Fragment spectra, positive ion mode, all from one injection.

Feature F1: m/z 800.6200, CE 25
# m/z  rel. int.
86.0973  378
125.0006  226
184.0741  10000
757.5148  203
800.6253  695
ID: Likely formula C45H86NO8P ([M+H]+, ion C45H87NO8P+). Retention 10.8 min.
Peaks:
  184.0741: C5H15NO4P+
  800.6253: precursor

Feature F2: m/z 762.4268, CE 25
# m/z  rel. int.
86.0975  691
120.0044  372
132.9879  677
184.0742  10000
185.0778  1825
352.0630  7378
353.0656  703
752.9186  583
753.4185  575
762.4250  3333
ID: No confident match or formula. Retention 10.8 min.

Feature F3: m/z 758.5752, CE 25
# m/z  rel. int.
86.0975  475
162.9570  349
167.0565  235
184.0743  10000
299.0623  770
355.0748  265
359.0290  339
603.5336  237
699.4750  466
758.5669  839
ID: Level 3: PC 34:2 | C42H80NO8P | [M+H]+. Retention 10.8 min.
Peaks:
  86.0975: C5H12N+
  184.0743: C5H15NO4P+
  758.5669: precursor

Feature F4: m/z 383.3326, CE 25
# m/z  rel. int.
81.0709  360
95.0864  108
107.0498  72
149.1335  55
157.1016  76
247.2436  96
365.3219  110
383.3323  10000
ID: Composition C27H43O+; not identified further. Class: Steroids and steroid derivatives. Retention 10.8 min.
Peaks:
  81.0709: C6H9+
  95.0864: C7H11+
  107.0498: C7H7O+
  149.1335: C11H17+
  157.1016: C12H13+
  247.2436: C18H31+
  365.3219: C27H41+
  383.3323: precursor

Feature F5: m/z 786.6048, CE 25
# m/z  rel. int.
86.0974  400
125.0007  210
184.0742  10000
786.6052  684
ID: Composition C44H85NO8P+; not identified further. Class: Glycerophospholipids. Retention 10.8 min.
Peaks:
  86.0974: C5H12N+
  184.0742: C5H15NO4P+
  786.6052: precursor

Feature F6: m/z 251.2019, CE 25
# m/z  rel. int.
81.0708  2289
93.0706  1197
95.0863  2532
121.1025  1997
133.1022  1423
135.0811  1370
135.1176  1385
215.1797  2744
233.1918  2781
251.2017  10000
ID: Composition C16H27O2+; not identified further. Retention 10.8 min.
Peaks:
  81.0708: C6H9+
  93.0706: C7H9+
  95.0863: C7H11+
  121.1025: C9H13+
  133.1022: C10H13+
  135.0811: C9H11O+
  135.1176: C10H15+
  233.1918: C16H25O+
  251.2017: precursor

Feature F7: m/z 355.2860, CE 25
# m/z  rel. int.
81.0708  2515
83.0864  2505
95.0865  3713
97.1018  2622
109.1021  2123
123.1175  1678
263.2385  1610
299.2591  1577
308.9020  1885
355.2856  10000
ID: Composition C21H39O4+; not identified further. Retention 10.8 min.
Peaks:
  81.0708: C6H9+
  83.0864: C6H11+
  95.0865: C7H11+
  97.1018: C7H13+
  109.1021: C8H13+
  123.1175: C9H15+
  263.2385: C18H31O+
  355.2856: precursor

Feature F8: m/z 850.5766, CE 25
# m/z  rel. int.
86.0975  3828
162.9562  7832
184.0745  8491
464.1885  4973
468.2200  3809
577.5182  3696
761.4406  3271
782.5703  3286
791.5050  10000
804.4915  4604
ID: [M+K]+ of PC 38:3, C46H86NO8P. Another ion of the same compound would help confirm this. Retention 10.9 min.
Peaks:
  86.0975: C5H12N+
  162.9562: C2H5KO4P+
  791.5050: C43H77KO8P+

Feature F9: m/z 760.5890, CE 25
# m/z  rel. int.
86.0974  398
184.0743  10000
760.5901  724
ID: Likely formula C42H82NO8P ([M+H]+, ion C42H83NO8P+). Retention 10.9 min.
Peaks:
  184.0743: C5H15NO4P+
  760.5901: precursor

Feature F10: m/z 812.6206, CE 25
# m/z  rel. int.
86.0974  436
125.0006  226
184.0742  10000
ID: [M+H]+ of PC 38:3, C46H86NO8P. Retention 10.9 min.
Peaks:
  86.0974: C5H12N+
  184.0742: C5H15NO4P+

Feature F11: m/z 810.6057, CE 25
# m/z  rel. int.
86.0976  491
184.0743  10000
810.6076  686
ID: PC 38:4, C46H84NO8P, [M+H]+; phosphatidylcholine by its class-specific fragments. Sum composition; the individual chains are not resolved. Retention 10.9 min.
Peaks:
  86.0976: C5H12N+
  184.0743: C5H15NO4P+
  810.6076: precursor

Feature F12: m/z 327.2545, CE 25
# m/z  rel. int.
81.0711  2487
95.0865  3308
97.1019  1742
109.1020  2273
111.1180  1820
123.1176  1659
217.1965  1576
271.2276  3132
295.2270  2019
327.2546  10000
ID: Composition C19H35O4+; not identified further. Retention 10.9 min.
Peaks:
  81.0711: C6H9+
  95.0865: C7H11+
  97.1019: C7H13+
  109.1020: C8H13+
  111.1180: C8H15+
  123.1176: C9H15+
  217.1965: C16H25+
  327.2546: precursor

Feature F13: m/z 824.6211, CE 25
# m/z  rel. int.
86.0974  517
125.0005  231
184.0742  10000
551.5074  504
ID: Likely formula C47H86NO8P ([M+H]+, ion C47H87NO8P+). Class: Glycerophospholipids. Retention 10.9 min.
Peaks:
  86.0974: C5H12N+
  184.0742: C5H15NO4P+
  551.5074: C35H67O4+

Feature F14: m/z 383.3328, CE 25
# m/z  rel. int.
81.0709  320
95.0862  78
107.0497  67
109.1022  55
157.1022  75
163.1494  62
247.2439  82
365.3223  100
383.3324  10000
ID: Composition C27H43O+; not identified further. Retention 10.9 min.
Peaks:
  81.0709: C6H9+
  95.0862: C7H11+
  107.0497: C7H7O+
  109.1022: C8H13+
  157.1022: C12H13+
  163.1494: C12H19+
  247.2439: C18H31+
  365.3223: C27H41+
  383.3324: precursor

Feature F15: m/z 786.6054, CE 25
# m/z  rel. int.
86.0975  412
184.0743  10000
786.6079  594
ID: Composition C44H85NO8P+; not identified further. Class: Glycerophospholipids. Retention 10.9 min.
Peaks:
  86.0975: C5H12N+
  184.0743: C5H15NO4P+
  786.6079: precursor

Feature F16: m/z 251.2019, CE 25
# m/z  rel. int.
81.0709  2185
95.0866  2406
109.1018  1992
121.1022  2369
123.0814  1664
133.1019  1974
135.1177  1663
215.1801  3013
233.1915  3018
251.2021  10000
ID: Composition C16H27O2+; not identified further. Retention 11.0 min.
Peaks:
  81.0709: C6H9+
  95.0866: C7H11+
  109.1018: C8H13+
  121.1022: C9H13+
  123.0814: C8H11O+
  133.1019: C10H13+
  135.1177: C10H15+
  233.1915: C16H25O+
  251.2021: precursor

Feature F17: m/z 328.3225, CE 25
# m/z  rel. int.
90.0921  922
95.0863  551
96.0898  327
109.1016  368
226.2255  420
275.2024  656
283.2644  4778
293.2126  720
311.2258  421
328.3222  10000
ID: Composition C20H42NO2+; not identified further. Retention 11.0 min.
Candidates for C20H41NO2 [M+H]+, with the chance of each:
  2-(dimethylamino)ethyl hexadecanoate, CCCCCCCCCCCCCCCC(=O)OCCN(C)C 0.25
  1-(dimethylamino)ethyl hexadecanoate, CCCCCCCCCCCCCCCC(=O)OC(C)N(C)C 0.07
  N-ethyl-N-(2-hydroxyethyl)hexadecanamide, CCCCCCCCCCCCCCCC(=O)N(CC)CCO 0.06
  not listed 0.62
Peaks:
  90.0921: C4H12NO+
  95.0863: C7H11+
  109.1016: C8H13+
  283.2644: C18H35O2+
  328.3222: precursor

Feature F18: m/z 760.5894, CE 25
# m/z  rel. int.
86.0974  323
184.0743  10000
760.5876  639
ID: Likely formula C42H82NO8P ([M+H]+, ion C42H83NO8P+). Retention 11.0 min.
Peaks:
  184.0743: C5H15NO4P+
  760.5876: precursor

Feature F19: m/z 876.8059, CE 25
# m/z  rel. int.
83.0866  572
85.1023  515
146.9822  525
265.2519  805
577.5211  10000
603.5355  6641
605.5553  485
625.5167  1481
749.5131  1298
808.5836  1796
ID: triacylglycerol; TG 52:2; C55H102O6; [M+NH4]+. Retention 11.0 min.
Peaks:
  83.0866: C6H11+
  85.1023: C6H13+
  605.5553: C39H73O4+

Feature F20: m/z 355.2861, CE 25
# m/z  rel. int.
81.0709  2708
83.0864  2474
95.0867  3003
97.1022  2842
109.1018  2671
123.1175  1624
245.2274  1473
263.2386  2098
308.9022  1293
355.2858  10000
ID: Composition C21H39O4+; not identified further. Retention 11.0 min.
Peaks:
  81.0709: C6H9+
  83.0864: C6H11+
  95.0867: C7H11+
  97.1022: C7H13+
  109.1018: C8H13+
  123.1175: C9H15+
  263.2386: C18H31O+
  355.2858: precursor

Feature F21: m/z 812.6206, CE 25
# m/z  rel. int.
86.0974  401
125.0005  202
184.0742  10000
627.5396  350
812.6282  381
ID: Lipid: PC 38:3 (C46H86NO8P, [M+H]+). Only the total of carbons and double bonds is known. Retention 11.0 min.
Peaks:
  86.0974: C5H12N+
  184.0742: C5H15NO4P+
  812.6282: precursor

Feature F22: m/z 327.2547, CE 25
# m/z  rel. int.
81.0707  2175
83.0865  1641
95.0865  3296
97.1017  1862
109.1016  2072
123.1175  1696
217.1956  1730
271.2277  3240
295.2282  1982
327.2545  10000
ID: Composition C19H35O4+; not identified further. Retention 11.0 min.
Peaks:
  81.0707: C6H9+
  83.0865: C6H11+
  95.0865: C7H11+
  97.1017: C7H13+
  109.1016: C8H13+
  123.1175: C9H15+
  295.2282: C18H31O3+
  327.2545: precursor

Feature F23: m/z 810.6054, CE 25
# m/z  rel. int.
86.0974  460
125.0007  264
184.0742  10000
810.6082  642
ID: Likely formula C46H84NO8P ([M+H]+, ion C46H85NO8P+). Retention 11.0 min.
Peaks:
  86.0974: C5H12N+
  184.0742: C5H15NO4P+
  810.6082: precursor

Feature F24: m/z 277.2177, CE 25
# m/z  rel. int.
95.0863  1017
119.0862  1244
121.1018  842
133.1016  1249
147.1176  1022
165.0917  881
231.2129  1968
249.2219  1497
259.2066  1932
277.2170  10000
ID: Composition C18H29O2+; not identified further. Retention 11.0 min.
Peaks:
  95.0863: C7H11+
  119.0862: C9H11+
  121.1018: C9H13+
  133.1016: C10H13+
  147.1176: C11H15+
  165.0917: C10H13O2+
  231.2129: C17H27+
  277.2170: precursor

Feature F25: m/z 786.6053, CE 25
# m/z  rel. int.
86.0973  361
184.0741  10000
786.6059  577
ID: Composition C44H85NO8P+; not identified further. Retention 11.1 min.
Peaks:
  184.0741: C5H15NO4P+
  786.6059: precursor

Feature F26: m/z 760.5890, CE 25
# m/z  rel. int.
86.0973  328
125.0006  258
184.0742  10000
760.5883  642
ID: Likely formula C42H82NO8P ([M+H]+, ion C42H83NO8P+). Retention 11.1 min.
Peaks:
  184.0742: C5H15NO4P+
  760.5883: precursor

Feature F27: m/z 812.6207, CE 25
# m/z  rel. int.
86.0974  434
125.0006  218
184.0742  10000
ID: [M+H]+ of PC 38:3, C46H86NO8P. Retention 11.1 min.
Peaks:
  86.0974: C5H12N+
  184.0742: C5H15NO4P+

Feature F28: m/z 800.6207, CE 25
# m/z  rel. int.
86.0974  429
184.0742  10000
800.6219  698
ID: Likely formula C45H86NO8P ([M+H]+, ion C45H87NO8P+). Retention 11.1 min.
Peaks:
  86.0974: C5H12N+
  184.0742: C5H15NO4P+
  800.6219: precursor

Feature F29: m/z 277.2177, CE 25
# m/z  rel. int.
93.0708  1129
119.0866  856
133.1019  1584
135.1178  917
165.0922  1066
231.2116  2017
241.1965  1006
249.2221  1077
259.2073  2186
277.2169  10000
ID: Composition C18H29O2+; not identified further. Retention 11.1 min.
Peaks:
  93.0708: C7H9+
  119.0866: C9H11+
  133.1019: C10H13+
  135.1178: C10H15+
  165.0922: C10H13O2+
  241.1965: C18H25+
  259.2073: C18H27O+
  277.2169: precursor

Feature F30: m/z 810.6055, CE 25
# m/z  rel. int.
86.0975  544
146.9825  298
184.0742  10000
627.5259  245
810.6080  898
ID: Likely formula C46H84NO8P ([M+H]+, ion C46H85NO8P+). Retention 11.2 min.
Peaks:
  86.0975: C5H12N+
  184.0742: C5H15NO4P+
  810.6080: precursor

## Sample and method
Sample origin: Mus musculus
MS platform: Thermo Q Exactive Plus Orbitrap
Study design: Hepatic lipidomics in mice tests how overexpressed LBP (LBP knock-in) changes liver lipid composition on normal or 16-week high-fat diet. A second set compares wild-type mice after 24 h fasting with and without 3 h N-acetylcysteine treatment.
Time: 16 weeks
Genotype: LBP overexpression knock-in (LBP KI/KI)
Method: positive mode, reversed phase C18
Material: liver
Treatment: high-fat diet
Data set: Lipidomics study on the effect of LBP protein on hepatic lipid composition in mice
